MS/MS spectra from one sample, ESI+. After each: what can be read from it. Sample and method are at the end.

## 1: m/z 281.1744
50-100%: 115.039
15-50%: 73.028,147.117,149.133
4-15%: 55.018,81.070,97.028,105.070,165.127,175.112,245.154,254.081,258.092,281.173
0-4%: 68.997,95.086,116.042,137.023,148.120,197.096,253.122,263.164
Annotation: Ion formula C16H25O4+; adduct and structure open. Retention 226 s.
Peaks:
281.173: precursor
245.154: C16H21O2+ loss of 2 H2O
175.112: C12H15O+ loss of C4H10O3
165.127: C11H17O+ loss of C5H8O3
149.133: C11H17+ loss of C5H8O4
147.117: C11H15+ loss of C5H10O4
115.039: C5H7O3+ loss of C11H18O
105.070: C8H9+ loss of C8H16O4
97.028: C5H5O2+ loss of C11H20O2
81.070: C6H9+
73.028: C3H5O2+
55.018: C3H3O+

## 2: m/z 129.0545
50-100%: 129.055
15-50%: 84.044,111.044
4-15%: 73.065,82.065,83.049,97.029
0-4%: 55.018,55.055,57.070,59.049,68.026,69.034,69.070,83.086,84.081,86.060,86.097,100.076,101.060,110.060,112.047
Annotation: Ion formula C6H9O3+; adduct and structure open. Retention 230 s.
Peaks:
129.055: precursor
111.044: C6H7O2+ loss of H2O
97.029: C5H5O2+ loss of CH4O
83.049: C5H7O+ loss of CH2O2
73.065: C4H9O+ loss of C2O2
69.034: C4H5O+ loss of C2H4O2
59.049: C3H7O+ loss of C3H2O2
55.055: C4H7+ loss of C2H2O3
55.018: C3H3O+ loss of C3H6O2

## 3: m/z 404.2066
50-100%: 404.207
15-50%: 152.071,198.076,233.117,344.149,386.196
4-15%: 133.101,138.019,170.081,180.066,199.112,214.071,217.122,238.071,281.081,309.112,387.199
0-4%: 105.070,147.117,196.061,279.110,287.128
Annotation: Ion formula C22H30NO6+; adduct and structure open. Retention 237 s.
Peaks:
404.207: precursor
386.196: C22H28NO5+ loss of H2O
344.149: C19H22NO5+ loss of C3H8O
309.112: C19H17O4+ loss of C3H13NO2
287.128: C17H19O4+ loss of C5H11NO2
238.071: C11H12NO5+ loss of C11H18O
233.117: C14H17O3+ loss of C8H13NO3
217.122: C14H17O2+ loss of C8H13NO4
214.071: C9H12NO5+ loss of C13H18O
199.112: C14H15O+
198.076: C9H12NO4+
196.061: C9H10NO4+
180.066: C9H10NO3+
170.081: C8H12NO3+
152.071: C8H10NO2+
147.117: C11H15+
138.019: C6H4NO3+
133.101: C10H13+
105.070: C8H9+

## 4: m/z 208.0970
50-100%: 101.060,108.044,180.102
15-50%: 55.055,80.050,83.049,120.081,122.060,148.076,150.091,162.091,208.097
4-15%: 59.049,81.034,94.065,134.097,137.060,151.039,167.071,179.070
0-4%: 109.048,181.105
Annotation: Ion formula C11H14NO3+; adduct and structure open. Retention 233 s.
Structure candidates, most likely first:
5-[2-formyl-5-(hydroxymethyl)pyrrol-1-yl]pentanoic acid, O=Cc1ccc(CO)n1CCCCC(=O)O as [M+H-H2O]+ (in silico): 6%
CC(C)C1C(=O)OCc2ccc(C=O)n21 as [M+H]+: 6%
CC(CC(=O)O)Cn1c(C=O)ccc1CO as [M+H-H2O]+ (in silico): 3%
not listed: 85%
Peaks:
208.097: precursor
180.102: C10H14NO2+ loss of CO
179.070: C10H11O3+ loss of CH3N
167.071: C9H11O3+ loss of C2H3N
162.091: C10H12NO+ loss of CH2O2
151.039: C8H7O3+ loss of C3H7N
150.091: C9H12NO+ loss of C2H2O2
148.076: C9H10NO+ loss of C2H4O2
137.060: C8H9O2+ loss of C3H5NO
134.097: C9H12N+ loss of C2H2O3
122.060: C7H8NO+ loss of C4H6O2
120.081: C8H10N+ loss of C3H4O3
108.044: C6H6NO+ loss of C5H8O2
101.060: C5H9O2+ loss of C6H5NO
94.065: C6H8N+ loss of C5H6O3
83.049: C5H7O+ loss of C6H7NO2
81.034: C5H5O+ loss of C6H9NO2
80.050: C5H6N+ loss of C6H8O3
59.049: C3H7O+ loss of C8H7NO2
55.055: C4H7+ loss of C7H7NO3

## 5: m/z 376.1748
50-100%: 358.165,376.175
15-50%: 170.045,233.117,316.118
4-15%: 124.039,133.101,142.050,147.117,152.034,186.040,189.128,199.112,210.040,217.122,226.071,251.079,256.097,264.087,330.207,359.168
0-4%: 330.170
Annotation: C20H26NO6+; most likely C20H25NO6 as [M+H]+. No structure assigned. Retention 218 s.
Peaks:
376.175: precursor
358.165: C20H24NO5+ loss of H2O
330.170: C19H24NO4+ loss of CH2O2
316.118: C17H18NO5+ loss of C3H8O
264.087: C13H14NO5+ loss of C7H12O
256.097: C15H14NO3+ loss of C5H12O3
233.117: C14H17O3+ loss of C6H9NO3
226.071: C10H12NO5+ loss of C10H14O
217.122: C14H17O2+ loss of C6H9NO4
210.040: C9H8NO5+ loss of C11H18O
199.112: C14H15O+ loss of C6H11NO5
189.128: C13H17O+ loss of C7H9NO5
186.040: C7H8NO5+ loss of C13H18O
170.045: C7H8NO4+
152.034: C7H6NO3+
147.117: C11H15+
142.050: C6H8NO3+
133.101: C10H13+
124.039: C6H6NO2+

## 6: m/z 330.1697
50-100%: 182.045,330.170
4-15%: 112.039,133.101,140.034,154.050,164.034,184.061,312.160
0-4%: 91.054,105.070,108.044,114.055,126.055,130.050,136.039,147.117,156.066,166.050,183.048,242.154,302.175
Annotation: Ion formula C19H24NO4+; adduct and structure open. Retention 227 s.
Peaks:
330.170: precursor
312.160: C19H22NO3+ loss of H2O
302.175: C18H24NO3+ loss of CO
184.061: C8H10NO4+ loss of C11H14
182.045: C8H8NO4+ loss of C11H16
164.034: C8H6NO3+ loss of C11H18O
154.050: C7H8NO3+ loss of C12H16O
140.034: C6H6NO3+ loss of C13H18O
136.039: C7H6NO2+ loss of C12H18O2
133.101: C10H13+ loss of C9H11NO4
112.039: C5H6NO2+
105.070: C8H9+

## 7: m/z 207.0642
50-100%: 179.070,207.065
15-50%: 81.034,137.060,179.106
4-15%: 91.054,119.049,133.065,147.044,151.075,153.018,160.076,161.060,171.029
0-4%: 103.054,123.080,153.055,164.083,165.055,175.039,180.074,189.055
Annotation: Ion formula C11H11O4+; adduct and structure open. Retention 216 s.
Peaks:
207.065: precursor
189.055: C11H9O3+ loss of H2O
179.070: C10H11O3+ loss of CO
175.039: C10H7O3+ loss of CH4O
165.055: C9H9O3+ loss of C2H2O
161.060: C10H9O2+ loss of CH2O2
153.055: C8H9O3+ loss of C3H2O
153.018: C7H5O4+ loss of C4H6
151.075: C9H11O2+ loss of C2O2
147.044: C9H7O2+ loss of C2H4O2
137.060: C8H9O2+ loss of C3H2O2
133.065: C9H9O+ loss of C2H2O3
123.080: C8H11O+ loss of C3O3
119.049: C8H7O+ loss of C3H4O3
103.054: C8H7+ loss of C3H4O4
91.054: C7H7+ loss of C4H4O4
81.034: C5H5O+ loss of C6H6O3

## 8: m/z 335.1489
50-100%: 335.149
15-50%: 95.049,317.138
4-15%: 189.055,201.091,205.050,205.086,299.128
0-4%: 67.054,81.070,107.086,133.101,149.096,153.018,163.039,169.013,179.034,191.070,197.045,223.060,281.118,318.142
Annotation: Ion formula C18H23O6+; adduct and structure open. Retention 234 s.
Peaks:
335.149: precursor
317.138: C18H21O5+ loss of H2O
299.128: C18H19O4+ loss of 2 H2O
281.118: C18H17O3+ loss of 3 H2O
223.060: C11H11O5+ loss of C7H12O
205.086: C12H13O3+ loss of C6H10O3
205.050: C11H9O4+ loss of C7H14O2
201.091: C13H13O2+ loss of C5H10O4
197.045: C9H9O5+ loss of C9H14O
191.070: C11H11O3+ loss of C7H12O3
189.055: C11H9O3+ loss of C7H14O3
179.034: C9H7O4+ loss of C9H16O2
169.013: C7H5O5+ loss of C11H18O
163.039: C9H7O3+ loss of C9H16O3
153.018: C7H5O4+ loss of C11H18O2
149.096: C10H13O+ loss of C8H10O5
133.101: C10H13+
107.086: C8H11+
95.049: C6H7O+
81.070: C6H9+
67.054: C5H7+

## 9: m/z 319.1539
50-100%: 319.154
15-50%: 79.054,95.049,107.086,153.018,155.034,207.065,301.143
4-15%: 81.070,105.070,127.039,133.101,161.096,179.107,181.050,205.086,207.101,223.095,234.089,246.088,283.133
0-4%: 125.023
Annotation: Ion formula C18H23O5+; adduct and structure open. Retention 228 s.
Peaks:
319.154: precursor
301.143: C18H21O4+ loss of H2O
283.133: C18H19O3+ loss of 2 H2O
246.088: C14H14O4+•
207.101: C12H15O3+ loss of C6H8O2
207.065: C11H11O4+ loss of C7H12O
205.086: C12H13O3+ loss of C6H10O2
181.050: C9H9O4+ loss of C9H14O
179.107: C11H15O2+ loss of C7H8O3
161.096: C11H13O+ loss of C7H10O4
155.034: C7H7O4+ loss of C11H16O
153.018: C7H5O4+ loss of C11H18O
133.101: C10H13+ loss of C8H10O5
127.039: C6H7O3+ loss of C12H16O2
125.023: C6H5O3+ loss of C12H18O2
107.086: C8H11+
105.070: C8H9+
95.049: C6H7O+
81.070: C6H9+
79.054: C6H7+

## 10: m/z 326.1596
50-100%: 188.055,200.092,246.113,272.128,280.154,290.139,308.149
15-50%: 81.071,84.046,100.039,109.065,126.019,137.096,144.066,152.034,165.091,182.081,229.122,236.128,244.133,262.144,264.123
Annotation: C16H24NO6+; most likely C16H23NO6 as [M+H]+. No structure assigned. Retention 234 s.
Peaks:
308.149: C16H22NO5+ loss of H2O
290.139: C16H20NO4+ loss of 2 H2O
280.154: C15H22NO4+ loss of CH2O2
272.128: C16H18NO3+ loss of 3 H2O
264.123: C14H18NO4+ loss of C2H6O2
262.144: C15H20NO3+ loss of CH2O2 + H2O
246.113: C14H16NO3+ loss of C2H8O3
244.133: C15H18NO2+ loss of CH6O4
236.128: C13H18NO3+ loss of C3H6O3
229.122: C15H17O2+ loss of CH7NO4
200.092: C9H14NO4+ loss of C7H10O2
188.055: C7H10NO5+ loss of C9H14O
182.081: C9H12NO3+ loss of C7H12O3
165.091: C10H13O2+ loss of C6H11NO4
152.034: C7H6NO3+ loss of C9H18O3
144.066: C6H10NO3+ loss of C10H14O3
137.096: C9H13O+ loss of C7H11NO5
126.019: C5H4NO3+
109.065: C7H9O+
100.039: C4H6NO2+

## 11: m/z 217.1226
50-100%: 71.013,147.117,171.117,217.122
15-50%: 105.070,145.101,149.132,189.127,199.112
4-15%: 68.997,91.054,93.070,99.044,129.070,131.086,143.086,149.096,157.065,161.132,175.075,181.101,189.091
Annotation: Ion formula C14H17O2+; adduct and structure open. Retention 215 s.
Peaks:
217.122: precursor
199.112: C14H15O+ loss of H2O
189.127: C13H17O+ loss of CO
189.091: C12H13O2+ loss of C2H4
181.101: C14H13+ loss of 2 H2O
175.075: C11H11O2+ loss of C3H6
171.117: C13H15+ loss of CH2O2
161.132: C12H17+ loss of C2O2
157.065: C11H9O+ loss of C3H8O
149.096: C10H13O+ loss of C4H4O
147.117: C11H15+ loss of C3H2O2
145.101: C11H13+ loss of C3H4O2
143.086: C11H11+ loss of C3H6O2
131.086: C10H11+ loss of C4H6O2
129.070: C10H9+ loss of C4H8O2
105.070: C8H9+ loss of C6H8O2
99.044: C5H7O2+ loss of C9H10
93.070: C7H9+ loss of C7H8O2
91.054: C7H7+ loss of C7H10O2
71.013: C3H3O2+ loss of C11H14
68.997: C3HO2+ loss of C11H16

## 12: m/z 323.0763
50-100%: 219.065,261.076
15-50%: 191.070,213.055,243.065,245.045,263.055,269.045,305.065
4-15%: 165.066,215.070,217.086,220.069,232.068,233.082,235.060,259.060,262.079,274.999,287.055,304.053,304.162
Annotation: C15H15O8+; most likely C15H14O8 as [M+H]+. No structure assigned. Retention 213 s.
Structure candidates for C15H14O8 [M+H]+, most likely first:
COc1cc(O)c(C(=O)O)c(C2=CC(=O)OC2(C)CC(=O)O)c1: 32%
COc1cc(O)c2c(c1)C1(CC(=O)O)OC(=O)CC1(C)OC2=O: 8%
COc1cc(O)c2c(c1)C(=CC(=O)O)C(C)(CC(=O)O)OC2=O: 6%
not listed: 54%
Peaks:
305.065: C15H13O7+ loss of H2O
287.055: C15H11O6+ loss of 2 H2O
269.045: C15H9O5+ loss of 3 H2O
263.055: C13H11O6+ loss of C2H4O2
261.076: C14H13O5+ loss of CH2O3
259.060: C14H11O5+ loss of CH2O2 + H2O
245.045: C13H9O5+ loss of C2H6O3
243.065: C14H11O4+ loss of CH4O4
235.060: C12H11O5+ loss of C3H4O3
233.082: C13H13O4+ loss of C2H2O4
219.065: C12H11O4+ loss of C3H4O4
217.086: C13H13O3+ loss of C2H2O5
215.070: C13H11O3+ loss of C2H4O5
213.055: C13H9O3+ loss of C2H6O5
191.070: C11H11O3+ loss of C4H4O5

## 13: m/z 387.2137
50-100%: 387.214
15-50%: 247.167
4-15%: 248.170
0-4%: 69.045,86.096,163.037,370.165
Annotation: C21H32NaO5+; most likely C21H32O5 as [M+Na]+. No structure assigned. Retention 234 s.
Structure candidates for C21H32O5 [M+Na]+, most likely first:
Talarolutin B, CC1CC(=O)C2=C(O1)OC1(C)CCC3C(C)(C)C(O)CC(O)C3(C)C1C2: 22%
Tricycloalternarene 6a, CC(CCC(O)C(C)(C)O)C1=CCC2(C)OC3=C(CC12)C(=O)CCC3O: 11%
Tricycloalternarene E, CC(CO)CCCC(C)C1=CCC2(C)OC3=C(CC12O)C(=O)C(O)CC3: 11%
Tricycloalternarene 6b, CC(CCC(O)C(C)(C)O)C1=CCC2(C)OC3=C(CC12)C(=O)C(O)CC3: 8%
not listed: 48%
Peaks:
387.214: precursor
247.167: C14H24NaO2+ loss of C7H8O3

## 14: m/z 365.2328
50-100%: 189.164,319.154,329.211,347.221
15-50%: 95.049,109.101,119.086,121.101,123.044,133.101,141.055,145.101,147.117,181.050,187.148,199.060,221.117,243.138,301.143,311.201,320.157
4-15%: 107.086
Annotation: C21H33O5+; most likely C21H32O5 as [M+H]+. No structure assigned. Retention 232 s.
Peaks:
347.221: C21H31O4+ loss of H2O
329.211: C21H29O3+ loss of 2 H2O
311.201: C21H27O2+ loss of 3 H2O
221.117: C13H17O3+ loss of C8H16O2
199.060: C9H11O5+ loss of C12H22
189.164: C14H21+ loss of C7H12O5
187.148: C14H19+ loss of C7H14O5
181.050: C9H9O4+ loss of C12H24O
147.117: C11H15+
145.101: C11H13+
141.055: C7H9O3+
133.101: C10H13+
123.044: C7H7O2+
121.101: C9H13+
119.086: C9H11+
109.101: C8H13+
107.086: C8H11+
95.049: C6H7O+

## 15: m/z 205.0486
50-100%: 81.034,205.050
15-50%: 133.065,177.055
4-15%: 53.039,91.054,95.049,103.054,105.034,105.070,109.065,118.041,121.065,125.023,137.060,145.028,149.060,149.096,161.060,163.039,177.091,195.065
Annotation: Ion formula C11H9O4+; adduct and structure open. Retention 223 s.
Peaks:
205.050: precursor
177.055: C10H9O3+ loss of CO
163.039: C9H7O3+ loss of C2H2O
161.060: C10H9O2+ loss of CO2
149.060: C9H9O2+ loss of C2O2
145.028: C9H5O2+ loss of C2H4O2
133.065: C9H9O+ loss of C2O3
125.023: C6H5O3+ loss of C5H4O
121.065: C8H9O+ loss of C3O3
105.070: C8H9+ loss of C3O4
105.034: C7H5O+ loss of C4H4O3
103.054: C8H7+ loss of C3H2O4
91.054: C7H7+ loss of C4H2O4
81.034: C5H5O+ loss of C6H4O3
53.039: C4H5+ loss of C7H4O4

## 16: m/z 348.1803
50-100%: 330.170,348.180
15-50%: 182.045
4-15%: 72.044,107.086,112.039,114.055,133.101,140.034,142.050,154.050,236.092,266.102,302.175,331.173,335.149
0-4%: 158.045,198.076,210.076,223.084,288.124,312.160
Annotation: Ion formula C19H26NO5+; adduct and structure open. Retention 226 s.
Peaks:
348.180: precursor
330.170: C19H24NO4+ loss of H2O
312.160: C19H22NO3+ loss of 2 H2O
302.175: C18H24NO3+ loss of CH2O2
288.124: C16H18NO4+ loss of C3H8O
266.102: C13H16NO5+ loss of C6H10
236.092: C12H14NO4+ loss of C7H12O
210.076: C10H12NO4+ loss of C9H14O
198.076: C9H12NO4+ loss of C10H14O
182.045: C8H8NO4+ loss of C11H18O
158.045: C6H8NO4+ loss of C13H18O
154.050: C7H8NO3+ loss of C12H18O2
142.050: C6H8NO3+
140.034: C6H6NO3+
133.101: C10H13+
114.055: C5H8NO2+
112.039: C5H6NO2+
107.086: C8H11+
72.044: C3H6NO+

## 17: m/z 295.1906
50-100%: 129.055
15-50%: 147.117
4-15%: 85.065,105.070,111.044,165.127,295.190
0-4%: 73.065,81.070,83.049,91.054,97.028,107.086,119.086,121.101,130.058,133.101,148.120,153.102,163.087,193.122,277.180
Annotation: Ion formula C17H27O4+; adduct and structure open. Retention 236 s.
Peaks:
295.190: precursor
165.127: C11H17O+ loss of C6H10O3
147.117: C11H15+ loss of C6H12O4
129.055: C6H9O3+ loss of C11H18O
111.044: C6H7O2+ loss of C11H20O2
105.070: C8H9+ loss of C9H18O4
85.065: C5H9O+

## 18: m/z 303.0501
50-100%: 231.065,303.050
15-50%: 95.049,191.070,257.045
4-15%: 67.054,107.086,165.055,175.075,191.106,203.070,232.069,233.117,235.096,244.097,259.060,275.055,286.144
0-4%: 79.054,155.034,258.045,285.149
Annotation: Ion formula C15H11O7+; adduct and structure open. Retention 213 s.
Peaks:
303.050: precursor
275.055: C14H11O6+ loss of CO
259.060: C14H11O5+ loss of CO2
257.045: C14H9O5+ loss of CH2O2
231.065: C13H11O4+ loss of C2O3
203.070: C12H11O3+ loss of C3O4

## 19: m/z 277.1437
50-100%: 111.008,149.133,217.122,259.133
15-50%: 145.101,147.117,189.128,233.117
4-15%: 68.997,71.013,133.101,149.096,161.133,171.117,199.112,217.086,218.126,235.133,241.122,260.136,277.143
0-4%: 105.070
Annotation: Ion formula C16H21O4+; adduct and structure open. Retention 214 s.
Peaks:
277.143: precursor
259.133: C16H19O3+ loss of H2O
241.122: C16H17O2+ loss of 2 H2O
235.133: C14H19O3+ loss of C2H2O
233.117: C14H17O3+ loss of C2H4O
217.122: C14H17O2+ loss of C2H4O2
217.086: C13H13O3+ loss of C3H8O
199.112: C14H15O+ loss of C2H6O3
189.128: C13H17O+ loss of C3H4O3
171.117: C13H15+ loss of C3H6O4
161.133: C12H17+ loss of C4H4O4
149.133: C11H17+ loss of C5H4O4
149.096: C10H13O+ loss of C6H8O3
147.117: C11H15+ loss of C5H6O4
145.101: C11H13+ loss of C5H8O4
133.101: C10H13+ loss of C6H8O4
111.008: C5H3O3+ loss of C11H18O
71.013: C3H3O2+
68.997: C3HO2+

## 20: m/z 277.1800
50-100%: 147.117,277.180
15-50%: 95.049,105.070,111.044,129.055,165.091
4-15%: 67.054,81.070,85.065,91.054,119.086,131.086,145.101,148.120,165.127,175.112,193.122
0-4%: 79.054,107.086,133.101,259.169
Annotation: Ion formula C17H25O3+; adduct and structure open. Retention 226 s.
Peaks:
277.180: precursor
193.122: C12H17O2+ loss of C5H8O
175.112: C12H15O+ loss of C5H10O2
165.127: C11H17O+ loss of C6H8O2
165.091: C10H13O2+ loss of C7H12O
147.117: C11H15+ loss of C6H10O3
145.101: C11H13+ loss of C6H12O3
131.086: C10H11+ loss of C7H14O3
129.055: C6H9O3+ loss of C11H16
119.086: C9H11+ loss of C8H14O3
111.044: C6H7O2+ loss of C11H18O
105.070: C8H9+ loss of C9H16O3
95.049: C6H7O+ loss of C11H18O2
91.054: C7H7+ loss of C10H18O3
85.065: C5H9O+ loss of C12H16O2
81.070: C6H9+ loss of C11H16O3
67.054: C5H7+

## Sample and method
Sample origin: Alternaria
Mass spectrometer: Q Exactive
Study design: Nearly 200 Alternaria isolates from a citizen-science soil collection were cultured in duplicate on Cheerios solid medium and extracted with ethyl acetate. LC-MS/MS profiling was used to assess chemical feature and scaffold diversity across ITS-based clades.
Time: 3 weeks
Method: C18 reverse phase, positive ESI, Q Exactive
Material: fungal culture extract
Extract: ethyl acetate
Project: Chemical and Genetic Fungal Diversity
MassIVE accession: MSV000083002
